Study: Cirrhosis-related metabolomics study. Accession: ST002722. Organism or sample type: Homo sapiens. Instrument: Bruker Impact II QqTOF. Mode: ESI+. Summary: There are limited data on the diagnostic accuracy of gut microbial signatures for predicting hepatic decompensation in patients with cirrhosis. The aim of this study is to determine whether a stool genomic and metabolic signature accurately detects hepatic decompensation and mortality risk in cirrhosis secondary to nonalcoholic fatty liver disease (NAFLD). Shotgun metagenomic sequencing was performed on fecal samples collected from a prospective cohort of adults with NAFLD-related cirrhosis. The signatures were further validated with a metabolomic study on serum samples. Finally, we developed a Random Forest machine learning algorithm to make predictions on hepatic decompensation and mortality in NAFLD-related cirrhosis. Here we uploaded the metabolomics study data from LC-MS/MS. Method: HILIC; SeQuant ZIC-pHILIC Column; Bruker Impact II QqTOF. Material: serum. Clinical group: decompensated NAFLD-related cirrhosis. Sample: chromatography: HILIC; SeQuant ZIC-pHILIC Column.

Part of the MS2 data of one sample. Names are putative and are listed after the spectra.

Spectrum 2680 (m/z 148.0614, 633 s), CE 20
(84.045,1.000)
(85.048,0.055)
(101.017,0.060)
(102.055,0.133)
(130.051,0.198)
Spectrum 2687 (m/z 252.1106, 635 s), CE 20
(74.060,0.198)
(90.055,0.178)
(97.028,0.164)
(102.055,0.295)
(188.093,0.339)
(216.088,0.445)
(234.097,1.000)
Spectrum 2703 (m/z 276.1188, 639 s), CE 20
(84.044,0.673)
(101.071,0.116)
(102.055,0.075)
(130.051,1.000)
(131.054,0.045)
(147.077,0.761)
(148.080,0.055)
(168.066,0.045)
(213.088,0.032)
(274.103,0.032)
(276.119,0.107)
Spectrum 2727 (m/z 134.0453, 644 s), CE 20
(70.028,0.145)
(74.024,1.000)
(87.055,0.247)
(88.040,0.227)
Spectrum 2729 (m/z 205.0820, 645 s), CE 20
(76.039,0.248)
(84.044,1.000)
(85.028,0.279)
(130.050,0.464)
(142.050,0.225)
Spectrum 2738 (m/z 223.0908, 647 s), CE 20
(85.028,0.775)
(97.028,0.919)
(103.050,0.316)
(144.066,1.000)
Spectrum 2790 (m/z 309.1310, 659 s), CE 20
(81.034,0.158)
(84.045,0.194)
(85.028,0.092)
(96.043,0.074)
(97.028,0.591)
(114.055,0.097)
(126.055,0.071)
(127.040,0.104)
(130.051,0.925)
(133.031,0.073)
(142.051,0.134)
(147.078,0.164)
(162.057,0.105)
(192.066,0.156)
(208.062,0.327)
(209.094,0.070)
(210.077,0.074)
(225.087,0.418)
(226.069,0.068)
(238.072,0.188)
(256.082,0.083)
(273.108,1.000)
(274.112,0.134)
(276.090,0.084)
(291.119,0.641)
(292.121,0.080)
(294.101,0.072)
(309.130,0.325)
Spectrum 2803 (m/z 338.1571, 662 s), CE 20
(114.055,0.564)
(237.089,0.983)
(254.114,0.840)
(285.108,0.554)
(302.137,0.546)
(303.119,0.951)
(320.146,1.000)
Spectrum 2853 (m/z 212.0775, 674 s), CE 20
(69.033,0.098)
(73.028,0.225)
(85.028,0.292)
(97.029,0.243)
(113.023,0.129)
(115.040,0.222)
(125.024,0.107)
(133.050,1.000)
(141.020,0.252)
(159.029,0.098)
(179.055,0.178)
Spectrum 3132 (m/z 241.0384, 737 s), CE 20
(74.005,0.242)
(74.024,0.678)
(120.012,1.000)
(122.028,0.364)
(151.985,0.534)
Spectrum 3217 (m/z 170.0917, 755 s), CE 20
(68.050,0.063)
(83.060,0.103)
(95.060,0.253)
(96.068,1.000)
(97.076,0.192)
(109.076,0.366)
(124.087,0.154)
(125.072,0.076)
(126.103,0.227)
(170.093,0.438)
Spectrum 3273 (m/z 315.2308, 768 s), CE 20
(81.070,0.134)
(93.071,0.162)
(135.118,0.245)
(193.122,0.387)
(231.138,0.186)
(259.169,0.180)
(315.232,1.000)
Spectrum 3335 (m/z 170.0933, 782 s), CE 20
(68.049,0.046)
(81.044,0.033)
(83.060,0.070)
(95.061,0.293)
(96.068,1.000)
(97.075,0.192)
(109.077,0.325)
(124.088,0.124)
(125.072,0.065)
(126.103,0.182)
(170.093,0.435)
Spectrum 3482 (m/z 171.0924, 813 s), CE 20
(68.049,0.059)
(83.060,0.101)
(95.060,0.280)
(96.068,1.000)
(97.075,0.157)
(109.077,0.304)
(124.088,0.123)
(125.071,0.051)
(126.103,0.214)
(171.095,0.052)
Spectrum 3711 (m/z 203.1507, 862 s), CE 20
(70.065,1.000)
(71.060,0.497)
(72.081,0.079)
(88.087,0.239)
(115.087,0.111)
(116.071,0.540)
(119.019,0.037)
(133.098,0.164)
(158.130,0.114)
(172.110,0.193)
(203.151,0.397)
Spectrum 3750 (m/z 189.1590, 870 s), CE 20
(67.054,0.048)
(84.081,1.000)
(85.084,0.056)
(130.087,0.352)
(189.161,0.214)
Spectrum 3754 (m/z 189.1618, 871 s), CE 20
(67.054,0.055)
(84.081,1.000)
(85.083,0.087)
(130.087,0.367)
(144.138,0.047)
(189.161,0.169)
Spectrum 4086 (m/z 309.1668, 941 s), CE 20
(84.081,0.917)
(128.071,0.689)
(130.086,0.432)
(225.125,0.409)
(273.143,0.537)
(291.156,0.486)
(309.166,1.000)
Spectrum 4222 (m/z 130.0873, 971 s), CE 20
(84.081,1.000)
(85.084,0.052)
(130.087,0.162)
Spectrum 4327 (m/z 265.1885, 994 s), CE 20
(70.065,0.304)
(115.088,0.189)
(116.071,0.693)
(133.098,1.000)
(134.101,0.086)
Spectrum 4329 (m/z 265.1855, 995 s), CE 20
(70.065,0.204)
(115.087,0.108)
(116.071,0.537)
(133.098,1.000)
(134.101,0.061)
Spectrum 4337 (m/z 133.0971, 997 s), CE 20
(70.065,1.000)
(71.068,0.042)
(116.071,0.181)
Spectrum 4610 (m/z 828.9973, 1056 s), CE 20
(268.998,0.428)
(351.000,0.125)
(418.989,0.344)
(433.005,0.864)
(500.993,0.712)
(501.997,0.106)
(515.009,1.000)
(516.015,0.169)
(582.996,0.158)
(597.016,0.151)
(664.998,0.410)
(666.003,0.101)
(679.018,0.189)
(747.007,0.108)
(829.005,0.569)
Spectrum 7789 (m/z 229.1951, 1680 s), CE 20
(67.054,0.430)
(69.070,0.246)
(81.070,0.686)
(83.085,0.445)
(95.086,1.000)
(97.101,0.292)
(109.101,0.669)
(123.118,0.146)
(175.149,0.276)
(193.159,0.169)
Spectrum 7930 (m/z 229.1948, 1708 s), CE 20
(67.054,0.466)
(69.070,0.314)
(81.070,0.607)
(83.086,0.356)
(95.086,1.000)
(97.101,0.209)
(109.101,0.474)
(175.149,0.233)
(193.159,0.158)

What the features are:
2680 (148.0614): C5H9NO4, seen as [M+H]+. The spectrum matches glutamic acid, NC(CCC(=O)O)C(=O)O (MSI level 2). Belongs to Organic acids and derivatives / Carboxylic acids and derivatives.
Annotated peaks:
- 84.045 C4H6NO+
- 102.055 C4H8NO2+
- 130.051 C5H8NO3+
2687 (252.1106): Likely formula C9H17NO7 ([M+H]+, ion C9H18NO7+). Likely class: Carboxylic acids and derivatives. Estimated probability 0.99.
Candidates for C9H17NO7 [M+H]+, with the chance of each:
- 0.21 N-(1-Deoxy-1-fructosyl)alanine, CC(NCC1(O)OC(CO)C(O)C1O)C(=O)O
- 0.16 N-(1-deoxy-fructopyranos-1-yl)-alanine betaine, CC(NCC1(O)OCC(O)C(O)C1O)C(=O)O
- 0.14 CC(NC(C=O)C(O)C(O)C(O)CO)C(=O)O
- 0.04 CC(NCC(=O)C(O)C(O)C(O)CO)C(=O)O
- 0.45 other
Annotated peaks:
- 74.060 C3H8NO+
- 90.055 C3H8NO2+
- 97.028 C5H5O2+
- 102.055 C4H8NO2+
- 188.093 C8H14NO4+
- 216.088 C9H14NO5+
- 234.097 C9H16NO6+
2703 (276.1188): Composition C10H18N3O6+; not identified further. Likely class: Carboxylic acids and derivatives.
Annotated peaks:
- 84.044 C4H6NO+
- 101.071 C4H9N2O+
- 102.055 C4H8NO2+
- 130.051 C5H8NO3+
- 147.077 C5H11N2O3+
- 168.066 C8H10NO3+
- 276.119 precursor
2727 (134.0453): C4H7NO4, seen as [M+H]+; assigned to Aspartic acid, NC(CC(=O)O)C(=O)O. Likely class: Carboxylic acids and derivatives.
Candidates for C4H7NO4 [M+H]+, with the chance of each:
- 0.92 Aspartic acid, NC(CC(=O)O)C(=O)O
- 0.08 other
Annotated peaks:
- 70.028 C3H4NO+
- 74.024 C2H4NO2+
- 88.040 C3H6NO2+
2729 (205.0820): Likely formula C7H12N2O5 ([M+H]+, ion C7H13N2O5+). Likely class: Carboxylic acids and derivatives.
Annotated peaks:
- 76.039 C2H6NO2+
- 84.044 C4H6NO+
- 85.028 C4H5O2+
- 130.050 C5H8NO3+
- 142.050 C6H8NO3+
2738 (223.0908): Likely formula C7H14N2O6 ([M+H]+, ion C7H15N2O6+). Likely class: Organooxygen compounds.
Candidates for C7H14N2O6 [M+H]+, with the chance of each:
- 0.39 NC(=O)NC1OC(CO)C(O)C(O)C1O
- 0.61 other
Annotated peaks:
- 85.028 C4H5O2+
- 97.028 C5H5O2+
- 103.050 C3H7N2O2+
- 144.066 C6H10NO3+
2790 (309.1310): Likely formula C11H20N2O8 ([M+H]+, ion C11H21N2O8+). Likely class: Carboxylic acids and derivatives. Estimated probability 0.98.
Candidates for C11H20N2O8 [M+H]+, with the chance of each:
- 0.45 NC(=O)CCC(NCC(=O)C(O)C(O)C(O)CO)C(=O)O
- 0.03 NC(=O)CCC(NC(C=O)C(O)C(O)C(O)CO)C(=O)O (in silico)
- 0.52 other
Annotated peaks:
- 81.034 C5H5O+
- 84.045 C4H6NO+
- 85.028 C4H5O2+
- 96.043 C5H6NO+
- 97.028 C5H5O2+
- 114.055 C5H8NO2+
- 126.055 C6H8NO2+
- 127.040 C6H7O3+
- 130.051 C5H8NO3+
- 142.051 C6H8NO3+
- 147.078 C5H11N2O3+
- 162.057 C9H8NO2+
- 192.066 C10H10NO3+
- 208.062 C10H10NO4+
- 209.094 C10H13N2O3+
- 210.077 C10H12NO4+
- 225.087 C10H13N2O4+
- 238.072 C11H12NO5+
- 256.082 C11H14NO6+
- 273.108 C11H17N2O6+
- 291.119 C11H19N2O7+
- 309.130 precursor
2803 (338.1571): Likely formula C12H23N3O8 ([M+H]+, ion C12H24N3O8+). Estimated probability 0.94.
Candidates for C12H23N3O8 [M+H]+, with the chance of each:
- 0.12 NC(=O)NCCCC(NCC(=O)C(O)C(O)C(O)CO)C(=O)O (in silico)
- 0.03 NC(=O)NCCCC(NCC1(O)OC(CO)C(O)C1O)C(=O)O (in silico)
- 0.85 other
Annotated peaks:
- 114.055 C5H8NO2+
- 237.089 C11H13N2O4+
- 254.114 C11H16N3O4+
- 285.108 C12H17N2O6+
- 302.137 C12H20N3O6+
- 303.119 C12H19N2O7+
- 320.146 C12H22N3O7+
2853 (212.0775): Composition C6H14NO7+; not identified further. Likely class: Organooxygen compounds. Estimated probability 0.98.
Annotated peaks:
- 69.033 C4H5O+
- 73.028 C3H5O2+
- 85.028 C4H5O2+
- 97.029 C5H5O2+
- 113.023 C5H5O3+
- 115.040 C5H7O3+
- 133.050 C5H9O4+
- 159.029 C6H7O5+
3132 (241.0384): Formula only (level 4): C6H7F3N4OS, [M+H]+.
3217 (170.0917): 3-methylhistidine, C7H11N3O2, [M+H]+, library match (level 2). SMILES Cn1cncc1CC(N)C(=O)O Alternative with the same formula: 1-Methyl-L-histidine (Cn1cnc(CC(N)C(=O)O)c1). Compound class: Organic acids and derivatives > Carboxylic acids and derivatives.
Annotated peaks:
- 68.050 C4H6N+
- 83.060 C4H7N2+
- 95.060 C5H7N2+
- 97.076 C5H9N2+
- 109.076 C6H9N2+
- 125.072 C6H9N2O+
- 126.103 C6H12N3+
- 170.093 precursor
3273 (315.2308): [M+H]+ of C21H30O2. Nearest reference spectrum delta-8-tetrahydrocannabinol, CCCCCc1cc(O)c2c(c1)OC(C)(C)C1CC=C(C)CC21; the fit is partial, so an isomer is as likely. Could also be delta9-Tetrahydrocannabinol (CCCCCc1cc(O)c2c(c1)OC(C)(C)C1CCC(C)=CC21). (Benzopyrans).
Annotated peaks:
- 81.070 C6H9+
- 93.071 C7H9+
- 135.118 C10H15+
- 193.122 C12H17O2+
- 259.169 C17H23O2+
- 315.232 precursor
3335 (170.0933): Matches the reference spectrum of 3-methylhistidine. Formula C7H11N3O2, ion [M+H]+, structure O=C(O)C(N)Cc1cncn1C. Could also be 1-Methyl-L-histidine (Cn1cnc(CC(N)C(=O)O)c1). Compound class: Organic acids and derivatives > Carboxylic acids and derivatives.
Annotated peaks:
- 68.049 C4H6N+
- 81.044 C4H5N2+
- 83.060 C4H7N2+
- 95.061 C5H7N2+
- 97.075 C5H9N2+
- 109.077 C6H9N2+
- 125.072 C6H9N2O+
- 126.103 C6H12N3+
- 170.093 precursor
3482 (171.0924): Formula C11H10N2 ([M+H]+), rings plus double bonds: 8. No structure assigned.
Annotated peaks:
- 68.049 C4H6N+
- 83.060 C4H7N2+
- 95.060 C5H7N2+
3711 (203.1507): Putatively Symmetric dimethylarginine (C8H18N4O2, [M+H]+): CN=C(NC)NCCCC(N)C(=O)O The isomer N,N-dimethylarginine (CN(C)C(=N)NCCCC(N)C(=O)O) fits about as well. Class: Organic acids and derivatives > Carboxylic acids and derivatives.
Annotated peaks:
- 70.065 C4H8N+
- 71.060 C3H7N2+
- 72.081 C4H10N+
- 88.087 C3H10N3+
- 115.087 C5H11N2O+
- 116.071 C5H10NO2+
- 133.098 C5H13N2O2+
- 158.130 C7H16N3O+
- 172.110 C7H14N3O2+
- 203.151 precursor
3750 (189.1590): Composition C9H21N2O2+; not identified further. Likely class: Carboxylic acids and derivatives.
Annotated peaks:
- 67.054 C5H7+
- 84.081 C5H10N+
- 130.087 C6H12NO2+
- 189.161 precursor
3754 (189.1618): Composition C9H21N2O2+; not identified further. Likely class: Carboxylic acids and derivatives. Estimated probability 1.00.
Annotated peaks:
- 67.054 C5H7+
- 84.081 C5H10N+
- 130.087 C6H12NO2+
- 144.138 C8H18NO+
- 189.161 precursor
4086 (309.1668): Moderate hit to fructosyl-lysine, NC(CCCCNCC(=O)C(O)C(O)C(O)CO)C(=O)O; C12H24N2O7 as [M+H]+. The formula is firmer than the structure. Class: Carboxylic acids and derivatives.
Annotated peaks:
- 84.081 C5H10N+
- 128.071 C6H10NO2+
- 130.086 C6H12NO2+
- 225.125 C11H17N2O3+
- 273.143 C12H21N2O5+
- 291.156 C12H23N2O6+
- 309.166 precursor
4222 (130.0873): Likely formula C6H11NO2 ([M+H]+, ion C6H12NO2+). Likely class: Carboxylic acids and derivatives. Estimated probability 0.97.
Candidates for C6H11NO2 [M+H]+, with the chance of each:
- 0.31 Pipecolic acid, O=C(O)C1CCCCN1
- 0.69 other
Annotated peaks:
- 84.081 C5H10N+
- 130.087 precursor
4327 (265.1885): Composition C10H25N4O4+; not identified further. Likely class: Carboxylic acids and derivatives.
Annotated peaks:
- 70.065 C4H8N+
- 115.088 C5H11N2O+
- 116.071 C5H10NO2+
- 133.098 C5H13N2O2+
4329 (265.1855): Composition C10H25N4O4+; not identified further. Likely class: Carboxylic acids and derivatives. Estimated probability 1.00.
Annotated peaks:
- 70.065 C4H8N+
- 115.087 C5H11N2O+
- 116.071 C5H10NO2+
- 133.098 C5H13N2O2+
4337 (133.0971): Composition C5H13N2O2+; not identified further. Likely class: Carboxylic acids and derivatives.
Annotated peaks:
- 70.065 C4H8N+
- 116.071 C5H10NO2+
4610 (828.9973): Unassigned.
7789 (229.1951): Composition C17H25+; not identified further. Estimated probability 0.98.
Annotated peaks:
- 67.054 C5H7+
- 69.070 C5H9+
- 81.070 C6H9+
- 83.085 C6H11+
- 95.086 C7H11+
- 97.101 C7H13+
- 109.101 C8H13+
- 123.118 C9H15+
- 175.149 C13H19+
7930 (229.1948): Composition C17H25+; not identified further.
Annotated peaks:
- 67.054 C5H7+
- 69.070 C5H9+
- 81.070 C6H9+
- 83.086 C6H11+
- 95.086 C7H11+
- 97.101 C7H13+
- 109.101 C8H13+
- 175.149 C13H19+
